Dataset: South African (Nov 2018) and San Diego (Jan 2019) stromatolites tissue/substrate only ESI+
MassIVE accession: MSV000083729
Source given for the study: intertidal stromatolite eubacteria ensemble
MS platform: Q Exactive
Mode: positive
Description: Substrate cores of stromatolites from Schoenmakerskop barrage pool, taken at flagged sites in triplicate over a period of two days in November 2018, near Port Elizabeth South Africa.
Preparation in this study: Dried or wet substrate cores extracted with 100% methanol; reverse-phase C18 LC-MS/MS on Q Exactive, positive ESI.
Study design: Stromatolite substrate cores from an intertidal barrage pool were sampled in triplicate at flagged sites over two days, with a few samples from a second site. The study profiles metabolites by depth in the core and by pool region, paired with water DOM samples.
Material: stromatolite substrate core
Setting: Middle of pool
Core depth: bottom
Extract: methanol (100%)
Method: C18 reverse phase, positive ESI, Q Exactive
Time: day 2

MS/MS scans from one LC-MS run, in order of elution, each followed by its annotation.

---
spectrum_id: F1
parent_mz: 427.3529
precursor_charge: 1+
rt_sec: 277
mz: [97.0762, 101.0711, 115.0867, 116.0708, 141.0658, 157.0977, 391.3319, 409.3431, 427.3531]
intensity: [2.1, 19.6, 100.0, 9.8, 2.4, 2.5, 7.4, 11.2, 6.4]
ion: ["C5H9N2+", "C4H9N2O+", "C5H11N2O+", "C5H10NO2+", null, null, "C24H43N2O2+ (2 H2O lost)", "C24H45N2O3+ (H2O lost)", "C24H47N2O4+ precursor"]
Interpretation: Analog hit: Ornithine-C19:0 | CCCCCCCCCCCCCCCCCCC(=O)NC(CCCN)C(=O)O | [M+H]+ | delta +13.9793 | +O -H2. That gives C24H46N2O4 ([M+H]+). The scaffold is a hypothesis.

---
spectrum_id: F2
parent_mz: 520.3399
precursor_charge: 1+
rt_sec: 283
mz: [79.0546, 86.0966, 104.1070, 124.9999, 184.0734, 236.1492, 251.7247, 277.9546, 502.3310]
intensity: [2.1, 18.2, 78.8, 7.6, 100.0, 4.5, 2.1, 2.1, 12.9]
ion: [null, "C5H12N+", "C5H14NO+", "C2H6O4P+", "C5H15NO4P+", null, null, null, "C26H49NO6P+ (H2O lost)"]
Interpretation: [M+H]+ of LPC 18:2, C26H50NO7P (rule-based lipid annotation).

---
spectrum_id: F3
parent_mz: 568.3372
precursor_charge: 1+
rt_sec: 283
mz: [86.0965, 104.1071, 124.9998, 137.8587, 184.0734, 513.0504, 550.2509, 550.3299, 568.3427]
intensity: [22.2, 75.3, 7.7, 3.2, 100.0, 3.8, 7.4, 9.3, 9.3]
ion: ["C5H12N+", "C5H14NO+", "C2H6O4P+", null, "C5H15NO4P+", null, null, "C30H49NO6P+ (H2O lost)", "C30H51NO7P+ precursor"]
Interpretation: [M+H]+ of LPC 22:6, C30H50NO7P (rule-based lipid annotation).

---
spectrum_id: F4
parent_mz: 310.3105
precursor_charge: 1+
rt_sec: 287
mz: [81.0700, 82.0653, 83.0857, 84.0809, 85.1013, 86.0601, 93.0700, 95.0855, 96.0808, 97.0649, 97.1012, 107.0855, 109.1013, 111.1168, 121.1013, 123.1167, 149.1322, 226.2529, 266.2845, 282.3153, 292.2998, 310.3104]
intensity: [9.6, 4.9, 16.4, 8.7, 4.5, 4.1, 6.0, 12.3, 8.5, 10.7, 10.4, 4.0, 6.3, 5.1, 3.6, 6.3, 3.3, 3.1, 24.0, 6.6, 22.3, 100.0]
ion: ["C6H9+", "C5H8N+", "C6H11+", "C5H10N+", "C6H13+", "C4H8NO+", "C7H9+", "C7H11+", "C6H10N+", "C6H9O+", "C7H13+", "C8H11+", "C8H13+", "C8H15+", "C9H13+", "C9H15+", "C11H17+", "C15H32N+ (C5H8O lost)", "C18H36N+ (C2H4O lost)", "C19H40N+ (CO lost)", "C20H38N+ (H2O lost)", "C20H40NO+ precursor"]
Interpretation: Ion formula C20H40NO+; adduct and structure open.

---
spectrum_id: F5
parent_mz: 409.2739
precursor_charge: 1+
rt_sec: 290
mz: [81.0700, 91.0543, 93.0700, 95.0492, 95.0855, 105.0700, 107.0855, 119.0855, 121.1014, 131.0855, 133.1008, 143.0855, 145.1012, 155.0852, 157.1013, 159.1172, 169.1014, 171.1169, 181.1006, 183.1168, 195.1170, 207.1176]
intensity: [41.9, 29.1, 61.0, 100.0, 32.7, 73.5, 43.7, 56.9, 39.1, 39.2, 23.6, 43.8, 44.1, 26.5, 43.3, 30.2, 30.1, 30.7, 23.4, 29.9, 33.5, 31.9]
ion: ["C6H9+", "C7H7+", "C7H9+", "C6H7O+", "C7H11+", "C8H9+", "C8H11+", "C9H11+", "C9H13+", "C10H11+", "C10H13+", "C11H11+", "C11H13+", "C12H11+", "C12H13+", "C12H15+", "C13H13+", "C13H15+", "C14H13+", "C14H15+", "C15H15+", "C16H15+"]
Interpretation: Ion formula C27H37O3+; adduct and structure open.

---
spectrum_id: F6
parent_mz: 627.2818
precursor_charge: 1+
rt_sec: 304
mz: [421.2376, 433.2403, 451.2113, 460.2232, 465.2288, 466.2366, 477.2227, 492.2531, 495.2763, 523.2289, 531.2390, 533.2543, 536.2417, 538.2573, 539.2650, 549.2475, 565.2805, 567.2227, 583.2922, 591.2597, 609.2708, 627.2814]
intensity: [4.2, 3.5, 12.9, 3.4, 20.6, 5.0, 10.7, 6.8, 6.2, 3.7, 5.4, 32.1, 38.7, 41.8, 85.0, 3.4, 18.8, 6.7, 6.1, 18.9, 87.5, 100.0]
ion: [null, null, null, null, "C29H29N4O2+", null, "C34H27N3+•", "C33H34NO3+", null, null, null, null, null, null, "C32H35N4O4+ (C3H4O3 lost)", null, "C34H37N4O4+ (CH2O3 lost)", "C32H31N4O6+ (C3H8O lost)", "C34H39N4O5+ (CO2 lost)", "C35H35N4O5+ (2 H2O lost)", "C35H37N4O6+ (H2O lost)", "C35H39N4O7+ precursor"]
Interpretation: Ion C35H39N4O7+, likely [M+H]+ of C35H38N4O7; structure open.

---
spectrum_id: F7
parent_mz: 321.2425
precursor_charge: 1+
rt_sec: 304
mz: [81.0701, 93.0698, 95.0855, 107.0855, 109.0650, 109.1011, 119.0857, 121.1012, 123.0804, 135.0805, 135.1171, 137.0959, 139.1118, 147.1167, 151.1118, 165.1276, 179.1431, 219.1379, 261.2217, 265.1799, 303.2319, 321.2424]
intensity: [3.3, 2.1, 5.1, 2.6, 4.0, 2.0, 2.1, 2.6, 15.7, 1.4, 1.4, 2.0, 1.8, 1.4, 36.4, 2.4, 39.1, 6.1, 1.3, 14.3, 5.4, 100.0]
ion: ["C6H9+", "C7H9+", "C7H11+", "C8H11+", "C7H9O+", "C8H13+", "C9H11+", "C9H13+", "C8H11O+", "C9H11O+", "C10H15+", "C9H13O+", "C9H15O+", "C11H15+", "C10H15O+", "C11H17O+", "C12H19O+", "C14H19O2+", "C18H29O+ (C2H4O2 lost)", "C16H25O3+ (C4H8 lost)", "C20H31O2+ (H2O lost)", "C20H33O3+ precursor"]
Interpretation: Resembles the [M+H]+ spectrum of FA 18:3 (m/z 279.2319); the precursor differs by +C2H2O. Formula C20H32O3, [M+H]+. The formula is firmer than the structure.

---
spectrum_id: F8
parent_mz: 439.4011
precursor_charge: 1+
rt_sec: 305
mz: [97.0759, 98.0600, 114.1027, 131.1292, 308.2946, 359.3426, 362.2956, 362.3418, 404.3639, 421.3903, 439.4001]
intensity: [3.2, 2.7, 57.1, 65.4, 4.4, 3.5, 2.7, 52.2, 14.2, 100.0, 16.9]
ion: [null, null, "C5H12N3+", "C5H15N4+", "C20H38NO+", null, null, "C24H44NO+ (CH7N3O lost)", "C25H46N3O+ (H2O + NH3 lost)", "C25H49N4O+ (H2O lost)", "C25H51N4O2+ precursor"]
Interpretation: Ion formula probably C25H51N4O2+.
Candidates for C25H50N4O2 [M+H]+, with the chance of each: CCCCCCCCCCCCC(=O)N1CCCCC1CNC(=O)C(N)CCCCN, p=29%; not listed, p=71%

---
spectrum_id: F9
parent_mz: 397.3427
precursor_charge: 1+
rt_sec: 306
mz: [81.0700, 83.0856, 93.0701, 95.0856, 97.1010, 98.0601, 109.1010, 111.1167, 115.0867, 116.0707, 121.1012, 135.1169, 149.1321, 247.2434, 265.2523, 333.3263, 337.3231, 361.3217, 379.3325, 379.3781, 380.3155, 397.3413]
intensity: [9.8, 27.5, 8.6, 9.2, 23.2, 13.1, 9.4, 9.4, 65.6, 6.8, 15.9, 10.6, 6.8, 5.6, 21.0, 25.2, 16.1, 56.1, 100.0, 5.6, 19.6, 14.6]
ion: ["C6H9+", "C6H11+", "C7H9+", "C7H11+", "C7H13+", "C5H8NO+", "C8H13+", "C8H15+", "C5H11N2O+", "C5H10NO2+", "C9H13+", "C10H15+", "C11H17+", "C18H31+", "C18H33O+", "C22H41N2+ (CH2O2 + H2O lost)", "C21H41N2O+ (C2H4O2 lost)", "C23H41N2O+ (2 H2O lost)", "C23H43N2O2+ (H2O lost)", null, "C23H42NO3+ (NH3 lost)", "C23H45N2O3+ precursor"]
Interpretation: Ion C23H45N2O3+, likely [M+H]+ of C23H44N2O3; structure open. Likely class: Carboxylic acids and derivatives.

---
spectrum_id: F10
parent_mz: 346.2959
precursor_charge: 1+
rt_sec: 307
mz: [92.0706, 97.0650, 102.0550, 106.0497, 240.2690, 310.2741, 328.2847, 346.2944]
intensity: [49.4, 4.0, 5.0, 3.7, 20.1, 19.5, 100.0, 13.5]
ion: ["C3H10NO2+", null, "C4H8NO2+", null, "C16H34N+", "C19H36NO2+ (2 H2O lost)", "C19H38NO3+ (H2O lost)", "C19H40NO4+ precursor"]
Interpretation: Ion C19H40NO4+, likely [M+H]+ of C19H39NO4; structure open.
Candidates for C19H39NO4 [M+H]+, with the chance of each: CCCCCCCCCCCCCCC(O)C(=O)NC(CO)CO (in silico), p=14%; not listed, p=86%

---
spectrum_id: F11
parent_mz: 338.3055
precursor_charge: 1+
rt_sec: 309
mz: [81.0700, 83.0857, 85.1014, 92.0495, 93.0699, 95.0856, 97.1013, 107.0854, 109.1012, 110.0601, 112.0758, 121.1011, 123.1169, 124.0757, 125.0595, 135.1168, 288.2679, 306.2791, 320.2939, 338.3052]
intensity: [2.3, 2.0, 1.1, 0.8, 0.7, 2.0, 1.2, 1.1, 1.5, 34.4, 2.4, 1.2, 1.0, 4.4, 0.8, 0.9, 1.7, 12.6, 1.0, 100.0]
ion: ["C6H9+", "C6H11+", null, null, null, "C7H11+", null, null, "C8H13+", "C6H8NO+", "C6H10NO+", null, null, "C7H10NO+", null, null, "C20H34N+ (CH6O2 lost)", "C20H36NO+ (CH4O lost)", null, "C21H40NO2+ precursor"]
Interpretation: Ion formula C21H40NO2+; adduct and structure open.

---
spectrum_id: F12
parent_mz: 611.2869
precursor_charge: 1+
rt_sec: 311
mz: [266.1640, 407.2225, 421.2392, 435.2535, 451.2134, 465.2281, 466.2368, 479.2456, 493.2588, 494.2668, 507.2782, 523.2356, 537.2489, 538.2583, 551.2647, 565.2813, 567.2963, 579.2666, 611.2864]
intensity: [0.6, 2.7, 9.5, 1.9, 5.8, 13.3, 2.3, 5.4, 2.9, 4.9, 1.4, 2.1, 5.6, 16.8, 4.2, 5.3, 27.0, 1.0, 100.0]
ion: [null, null, null, null, null, null, null, "C30H31N4O2+", null, null, null, "C31H31N4O4+ (C4H8O2 lost)", "C32H33N4O4+ (C3H6O2 lost)", "C34H36NO5+ (CH3N3O lost)", "C33H35N4O4+ (C2H4O2 lost)", "C34H37N4O4+ (CH2O2 lost)", "C34H39N4O4+ (CO2 lost)", null, "C35H39N4O6+ precursor"]
Interpretation: Ion C35H39N4O6+, likely [M+H]+ of C35H38N4O6; structure open. Likely class: Tetrapyrroles and derivatives.
Candidates for C35H38N4O6 [M+H]+, with the chance of each: CCC1=C(C)C2=NC1=CC1=NC(=C(CC(=O)OC)C3=NC(=CC4=NC(=C2)C(CC)=C4C)C(C)C3CCC(=O)O)C(C(=O)O)=C1C (in silico), p=6%; CCC1c2cc3[nH]c4c(c3C)C(=O)C(C(=O)O)c4c3nc(cc4[nH]c(cc(n2)C1C)c(C(C)=O)c4C)C(C)C3CCC(=O)OC, p=6%; not listed, p=88%

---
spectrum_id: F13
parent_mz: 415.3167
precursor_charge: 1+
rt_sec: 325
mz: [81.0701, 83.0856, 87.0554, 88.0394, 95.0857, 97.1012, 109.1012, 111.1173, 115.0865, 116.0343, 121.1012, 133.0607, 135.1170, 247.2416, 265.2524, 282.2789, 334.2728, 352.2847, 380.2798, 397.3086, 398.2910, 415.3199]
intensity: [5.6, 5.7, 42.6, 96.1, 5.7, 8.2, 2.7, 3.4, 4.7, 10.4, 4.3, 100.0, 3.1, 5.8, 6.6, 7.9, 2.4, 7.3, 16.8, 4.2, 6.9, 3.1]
ion: ["C6H9+", "C6H11+", "C3H7N2O+", "C3H6NO2+", "C7H11+", "C7H13+", "C8H13+", "C8H15+", "C5H11N2O+", "C4H6NO3+", "C9H13+", "C4H9N2O3+", "C10H15+", "C18H31+", "C18H33O+", "C18H36NO+", "C21H36NO2+ (CH7NO3 lost)", "C21H38NO3+ (CH5NO2 lost)", "C22H38NO4+ (H2O + NH3 lost)", null, "C22H40NO5+ (NH3 lost)", "C22H43N2O5+ precursor"]
Interpretation: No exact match. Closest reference: 3-hydroxyhexadecanoyl asparagine, CCCCCCCCCCCCCC(O)CC(=O)NC(CC(N)=O)C(=O)O ([M+H]+ 387.2853), shifted by +28.0313 (+C2H4). Likely C22H42N2O5, observed as [M+H]+. Suggests C2H4 more (chain two carbons longer, or two methyls).

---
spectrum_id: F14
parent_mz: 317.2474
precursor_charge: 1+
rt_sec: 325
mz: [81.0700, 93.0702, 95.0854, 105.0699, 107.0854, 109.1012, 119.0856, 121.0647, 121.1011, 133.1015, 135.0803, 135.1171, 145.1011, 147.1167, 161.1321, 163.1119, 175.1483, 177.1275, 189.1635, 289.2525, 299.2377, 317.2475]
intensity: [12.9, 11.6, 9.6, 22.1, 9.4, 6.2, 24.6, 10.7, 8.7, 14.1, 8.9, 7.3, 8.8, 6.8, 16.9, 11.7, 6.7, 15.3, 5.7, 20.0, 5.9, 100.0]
ion: ["C6H9+", "C7H9+", "C7H11+", "C8H9+", "C8H11+", "C8H13+", "C9H11+", "C8H9O+", "C9H13+", "C10H13+", "C9H11O+", "C10H15+", "C11H13+", "C11H15+", "C12H17+", "C11H15O+", "C13H19+", "C12H17O+", "C14H21+", "C20H33O+ (CO lost)", "C21H31O+ (H2O lost)", "C21H33O2+ precursor"]
Interpretation: Ion formula C21H33O2+; adduct and structure open.

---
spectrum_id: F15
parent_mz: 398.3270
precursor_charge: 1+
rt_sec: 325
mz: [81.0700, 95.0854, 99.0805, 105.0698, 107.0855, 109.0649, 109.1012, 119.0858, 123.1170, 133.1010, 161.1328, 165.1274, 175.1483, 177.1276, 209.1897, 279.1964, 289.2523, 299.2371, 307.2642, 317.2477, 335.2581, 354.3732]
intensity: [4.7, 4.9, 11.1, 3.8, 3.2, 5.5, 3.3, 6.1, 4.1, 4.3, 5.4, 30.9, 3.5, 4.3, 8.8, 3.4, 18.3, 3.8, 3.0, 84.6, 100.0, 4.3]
ion: ["C6H9+", "C7H11+", "C6H11O+", null, null, "C7H9O+", null, "C9H11+", "C9H15+", "C10H13+", "C12H17+", "C11H17O+", null, "C12H17O+", "C14H25O+", null, "C20H33O+", null, null, "C21H33O2+ (C2H11NO2 lost)", "C21H35O3+ (C2H9NO lost)", null]
Interpretation: Ion formula C23H44NO4+; adduct and structure open.

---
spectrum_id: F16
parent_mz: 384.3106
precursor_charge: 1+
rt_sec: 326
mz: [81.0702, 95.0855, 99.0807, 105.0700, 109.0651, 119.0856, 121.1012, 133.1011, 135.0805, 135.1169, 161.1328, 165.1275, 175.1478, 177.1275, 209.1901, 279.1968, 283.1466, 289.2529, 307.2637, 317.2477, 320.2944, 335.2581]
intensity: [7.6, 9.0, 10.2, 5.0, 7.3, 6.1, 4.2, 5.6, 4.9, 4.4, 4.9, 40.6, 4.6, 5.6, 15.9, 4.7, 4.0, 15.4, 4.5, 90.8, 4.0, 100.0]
ion: ["C6H9+", "C7H11+", "C6H11O+", "C8H9+", "C7H9O+", "C9H11+", "C9H13+", "C10H13+", "C9H11O+", "C10H15+", "C12H17+", "C11H17O+", "C13H19+", "C12H17O+", "C14H25O+", null, null, "C20H33O+ (C2H9NO3 lost)", "C20H35O2+ (C2H7NO2 lost)", "C21H33O2+ (CH9NO2 lost)", "C21H38NO+ (CH2O2 + H2O lost)", "C21H35O3+ (CH7NO lost)"]
Interpretation: Ion formula C22H42NO4+; adduct and structure open.

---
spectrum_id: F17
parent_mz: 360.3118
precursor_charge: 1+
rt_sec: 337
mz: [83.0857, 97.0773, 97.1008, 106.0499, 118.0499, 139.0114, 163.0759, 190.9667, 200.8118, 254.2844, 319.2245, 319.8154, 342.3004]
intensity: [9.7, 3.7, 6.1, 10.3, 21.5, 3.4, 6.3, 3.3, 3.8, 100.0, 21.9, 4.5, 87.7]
ion: ["C6H11+", null, "C7H13+", "C3H8NO3+", "C4H8NO3+", null, null, null, null, "C17H36N+", null, null, "C20H40NO3+ (H2O lost)"]
Interpretation: Ion C20H42NO4+, likely [M+H]+ of C20H41NO4; structure open.

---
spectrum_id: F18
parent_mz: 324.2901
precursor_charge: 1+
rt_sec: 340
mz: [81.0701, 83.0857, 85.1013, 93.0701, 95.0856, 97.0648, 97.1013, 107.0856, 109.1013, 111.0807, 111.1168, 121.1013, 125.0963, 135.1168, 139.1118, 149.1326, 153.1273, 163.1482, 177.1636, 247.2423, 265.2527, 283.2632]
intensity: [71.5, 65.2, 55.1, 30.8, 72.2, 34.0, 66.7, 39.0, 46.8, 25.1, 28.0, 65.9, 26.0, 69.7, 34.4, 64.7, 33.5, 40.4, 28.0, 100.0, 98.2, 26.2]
ion: ["C6H9+", "C6H11+", "C6H13+", "C7H9+", "C7H11+", "C6H9O+", "C7H13+", "C8H11+", "C8H13+", "C7H11O+", "C8H15+", "C9H13+", "C8H13O+", "C10H15+", "C9H15O+", "C11H17+", "C10H17O+", "C12H19+", "C13H21+", "C18H31+ (C2H7NO2 lost)", "C18H33O+ (C2H5NO lost)", "C18H35O2+ (C2H3N lost)"]
Interpretation: Ion formula C20H38NO2+; adduct and structure open.

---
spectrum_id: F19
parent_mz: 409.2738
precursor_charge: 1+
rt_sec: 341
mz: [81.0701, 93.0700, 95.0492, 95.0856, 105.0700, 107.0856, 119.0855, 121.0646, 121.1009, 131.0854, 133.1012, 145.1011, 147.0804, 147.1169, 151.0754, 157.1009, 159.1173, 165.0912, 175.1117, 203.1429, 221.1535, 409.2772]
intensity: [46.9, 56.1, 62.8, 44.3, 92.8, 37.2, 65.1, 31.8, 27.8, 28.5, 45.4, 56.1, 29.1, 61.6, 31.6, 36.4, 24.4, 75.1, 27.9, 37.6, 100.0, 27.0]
ion: ["C6H9+", "C7H9+", "C6H7O+", "C7H11+", "C8H9+", "C8H11+", "C9H11+", "C8H9O+", "C9H13+", "C10H11+", "C10H13+", "C11H13+", "C10H11O+", "C11H15+", "C9H11O2+", "C12H13+", "C12H15+", "C10H13O2+", "C12H15O+", "C14H19O+", "C14H21O2+", "C27H37O3+ precursor"]
Interpretation: Ion formula C27H37O3+; adduct and structure open. Likely class: Prenol lipids.

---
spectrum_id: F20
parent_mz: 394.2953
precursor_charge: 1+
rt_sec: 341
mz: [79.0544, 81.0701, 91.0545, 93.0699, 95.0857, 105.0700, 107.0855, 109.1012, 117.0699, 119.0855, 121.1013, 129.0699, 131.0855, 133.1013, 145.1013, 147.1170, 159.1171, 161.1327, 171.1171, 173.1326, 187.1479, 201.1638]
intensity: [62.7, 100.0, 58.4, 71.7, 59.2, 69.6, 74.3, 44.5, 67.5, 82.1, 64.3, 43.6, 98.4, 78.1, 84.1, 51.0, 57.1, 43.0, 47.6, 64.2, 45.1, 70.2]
ion: ["C6H7+", "C6H9+", "C7H7+", "C7H9+", "C7H11+", "C8H9+", "C8H11+", "C8H13+", "C9H9+", "C9H11+", "C9H13+", "C10H9+", "C10H11+", "C10H13+", "C11H13+", "C11H15+", "C12H15+", "C12H17+", "C13H15+", "C13H17+", "C14H19+", "C15H21+"]
Interpretation: Ion formula C23H40NO4+; adduct and structure open.

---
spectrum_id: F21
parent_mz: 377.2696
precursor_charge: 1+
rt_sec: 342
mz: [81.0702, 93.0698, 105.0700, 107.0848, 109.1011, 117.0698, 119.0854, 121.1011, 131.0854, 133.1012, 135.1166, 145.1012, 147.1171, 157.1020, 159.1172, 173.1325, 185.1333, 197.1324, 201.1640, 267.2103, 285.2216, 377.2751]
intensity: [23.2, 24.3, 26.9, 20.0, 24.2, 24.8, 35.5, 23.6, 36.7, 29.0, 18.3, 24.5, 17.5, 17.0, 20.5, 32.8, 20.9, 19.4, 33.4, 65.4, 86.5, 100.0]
ion: ["C6H9+", "C7H9+", "C8H9+", "C8H11+", "C8H13+", "C9H9+", "C9H11+", "C9H13+", "C10H11+", "C10H13+", "C10H15+", "C11H13+", "C11H15+", "C12H13+", "C12H15+", "C13H17+", "C14H17+", "C15H17+", "C15H21+", "C20H27+", "C20H29O+ (C3H8O3 lost)", null]
Interpretation: Ion C23H37O4+, likely [M+H]+ of C23H36O4; structure open.

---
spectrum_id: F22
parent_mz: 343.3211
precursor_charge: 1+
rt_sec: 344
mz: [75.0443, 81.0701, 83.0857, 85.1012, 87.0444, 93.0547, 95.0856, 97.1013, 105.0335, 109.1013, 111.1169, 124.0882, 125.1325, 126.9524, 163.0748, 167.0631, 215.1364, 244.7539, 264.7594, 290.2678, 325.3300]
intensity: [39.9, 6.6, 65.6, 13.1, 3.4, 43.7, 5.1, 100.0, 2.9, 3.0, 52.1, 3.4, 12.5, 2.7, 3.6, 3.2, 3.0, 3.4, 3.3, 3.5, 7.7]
ion: ["C3H7O2+", "C6H9+", "C6H11+", "C6H13+", null, "C3H9O3+", "C7H11+", "C7H13+", null, null, "C8H15+", null, "C9H17+", null, null, null, null, null, null, null, null]
Interpretation: [M+H]+ of MG O-18:1, C21H42O3.

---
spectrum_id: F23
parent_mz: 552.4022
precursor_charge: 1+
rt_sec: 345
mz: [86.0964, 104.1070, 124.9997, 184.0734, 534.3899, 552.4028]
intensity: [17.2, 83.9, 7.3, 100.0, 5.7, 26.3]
ion: ["C5H12N+", "C5H14NO+", "C2H6O4P+", "C5H15NO4P+", "C28H57NO6P+ (H2O lost)", "C28H59NO7P+ precursor"]
Interpretation: Lipid: LPC 20:0 (C28H58NO7P, [M+H]+).

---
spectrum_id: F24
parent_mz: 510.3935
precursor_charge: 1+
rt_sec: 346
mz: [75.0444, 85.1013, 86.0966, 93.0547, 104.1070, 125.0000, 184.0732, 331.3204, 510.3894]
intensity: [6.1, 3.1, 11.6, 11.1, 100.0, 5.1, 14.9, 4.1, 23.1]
ion: ["C3H7O2+", "C6H13+", "C5H12N+", null, "C5H14NO+", "C2H6O4P+", "C5H15NO4P+", null, "C26H57NO6P+ precursor"]
Interpretation: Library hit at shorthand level: LPC O-18:0 | C26H56NO6P | [M+H]+. (ether lysophosphatidylcholine)

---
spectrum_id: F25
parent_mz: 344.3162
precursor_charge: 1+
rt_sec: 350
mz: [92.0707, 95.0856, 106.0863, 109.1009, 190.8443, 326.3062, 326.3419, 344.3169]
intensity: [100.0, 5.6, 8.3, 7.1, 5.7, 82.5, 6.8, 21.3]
ion: ["C3H10NO2+", "C7H11+", "C4H12NO2+", "C8H13+", null, "C20H40NO2+ (H2O lost)", null, "C20H42NO3+ precursor"]
Interpretation: Ion C20H42NO3+, likely [M+H]+ of C20H41NO3; structure open.
